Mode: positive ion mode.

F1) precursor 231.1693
86.0959|100(C5H12N+) 118.0850|5(C5H12NO2+) 132.1010|33(C6H14NO2+) 185.1642|9(C10H21N2O+) 196.1337|3 214.1429|11(C11H20NO3+) 231.1700|74(C11H23N2O3+ (precursor))
Which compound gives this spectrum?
Ion formula C11H23N2O3+; adduct and structure open. Estimated probability 1.00. It comes off at 2.5 min.

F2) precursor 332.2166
84.0788|4 86.0957|42(C5H12N+) 128.1068|5(C7H14NO+) 129.1010|4 132.1010|4 173.1270|100(C8H17N2O2+) 174.1293|18 201.1236|26(C9H17N2O3+) 202.1225|4(C13H16NO+) 221.0904|6 245.1844|6(C12H25N2O3+)
What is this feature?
C15H30N3O5+; most likely C15H29N3O5 as [M+H]+. No structure assigned. Likely class: Carboxylic acids and derivatives. Estimated probability 0.96. It comes off at 2.5 min.
Chance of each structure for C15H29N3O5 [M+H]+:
  Ser-Leu-Leu, CC(C)CC(NC(=O)C(CC(C)C)NC(=O)C(N)CO)C(=O)O 0.23
  Ser-Leu-Ile, CCC(C)C(NC(=O)C(CC(C)C)NC(=O)C(N)CO)C(=O)O 0.09
  Ser-Ile-Leu, CCC(C)C(NC(=O)C(N)CO)C(=O)NC(CC(C)C)C(=O)O 0.07
  Ser-Ile-Ile, CCC(C)C(NC(=O)C(NC(=O)C(N)CO)C(C)CC)C(=O)O 0.05
  other 0.56

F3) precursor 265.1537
84.0786|5 86.0963|18(C5H12N+) 120.0807|52(C8H10N+) 121.0841|7 166.0862|100(C9H12NO2+) 179.1361|6 184.1674|4 187.0716|12 201.0904|10(C13H13O2+) 201.1255|5 202.0832|8 208.1085|5 211.0813|5 219.1453|6 234.1095|6 247.0916|20 247.1342|5 265.1559|27(C14H21N2O3+ (precursor))
Best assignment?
C14H21N2O3+; most likely C14H20N2O3 as [M+H]+. No structure assigned. Likely class: Carboxylic acids and derivatives. Estimated probability 0.90. It comes off at 2.5 min.
Chance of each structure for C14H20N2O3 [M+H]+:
  2-(5-aminopentanoylamino)-3-phenylpropanoic acid, NCCCCC(=O)NC(Cc1ccccc1)C(=O)O 0.22
  Valylphenylalanine, CC(C)C(N)C(=O)NC(Cc1ccccc1)C(=O)O 0.05
  other 0.73

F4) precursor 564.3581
86.0966|7 87.0447|7(C4H7O2+) 89.0597|82(C4H9O2+) 107.0692|7(C4H11O3+) 120.0816|7 131.0692|7(C6H11O3+) 133.0854|100(C6H13O3+) 134.0873|9 175.0953|9(C8H15O4+) 177.1120|52(C8H17O4+) 180.1006|7(C10H14NO2+) 221.1358|17 265.1604|8 327.2046|7 353.2209|7 547.3309|80(C24H51O13+) 548.3334|13 564.3586|27(C24H54NO13+ (precursor))
Which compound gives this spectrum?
Ion formula C24H54NO13+; adduct and structure open. Estimated probability 1.00. It comes off at 2.6 min.

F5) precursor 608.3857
86.0944|10 89.0592|100(C4H9O2+) 131.0692|13(C6H11O3+) 133.0850|67(C6H13O3+) 136.0739|16 159.0947|11 177.1108|59(C8H17O4+) 180.1024|12 188.0677|8 221.1398|30(C13H19NO2+•) 229.1540|11 245.1865|12 265.1626|12(C12H25O6+) 327.2027|10(C17H29NO5+•) 591.3575|88(C26H55O14+) 592.3572|21 593.3655|10 608.3843|38(C26H58NO14+ (precursor))
Best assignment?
Ion formula C26H58NO14+; adduct and structure open. Likely class: Organooxygen compounds. Estimated probability 1.00. It comes off at 2.6 min.

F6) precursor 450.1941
89.0594|7 120.0104|6(C3H6NO2S+) 122.0273|7(C3H8NO2S+) 133.0856|7 221.0626|7(C12H13O2S+) 221.1280|10 235.0797|8 247.0774|8(C14H15O2S+) 283.1685|56(C19H23O2+) 284.1737|13 285.1824|7(C19H25O2+) 315.1401|7(C19H23O2S+) 317.1564|100(C19H25O2S+) 318.1590|17 329.1735|10(C20H25O4+) 363.1612|35(C20H27O4S+) 404.1886|8(C22H30NO4S+) 450.1936|51(C23H32NO6S+ (precursor))
What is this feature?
Ion formula C23H32NO6S+; adduct and structure open. Estimated probability 0.95. It comes off at 2.7 min.

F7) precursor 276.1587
86.0959|2(C5H12N+) 112.0743|2(C6H10NO+) 123.0429|13(C7H7O2+) 124.0467|1 128.1083|1 138.0900|6(C8H12NO+) 140.1078|1 144.0463|1 152.1035|1 154.1233|2 191.0675|1 276.1585|100(C16H22NO3+ (precursor))
Identity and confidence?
C16H22NO3+; most likely C16H21NO3 as [M+H]+. No structure assigned. Estimated probability 0.93. It comes off at 3.0 min.
Chance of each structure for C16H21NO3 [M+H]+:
  O=C(C=CCCc1ccc(O)c(O)c1)N1CCCCC1 (in silico) 0.18
  other 0.82

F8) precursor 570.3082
119.0837|10 121.0642|13(C8H9O+) 145.1012|10(C11H13+) 161.1328|36(C12H17+) 178.1257|8(C8H20NOS+) 255.2101|40(C19H27+) 256.2128|12 353.1766|13(C19H29O4S+) 365.2830|14(C26H37O+) 394.3134|25 412.3207|32 413.3246|20 454.3308|8(C26H48NO3S+) 472.3439|11 492.2763|9(C27H42NO5S+) 510.2878|47(C27H44NO6S+) 552.3008|18 570.3091|100(C29H48NO8S+ (precursor))
What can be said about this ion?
C29H48NO8S+; most likely C29H47NO8S as [M+H]+. No structure assigned. Estimated probability 0.90. It comes off at 3.0 min.

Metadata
Source: Homo sapiens
Instrument: maXis
Sample metadata: material: feces; extract: methanol-water (1:1); clinical group: healthy; method: reverse phase C18, ESI positive, maXis II
Study: twin study
Tags: fecal, NAFLD, twins
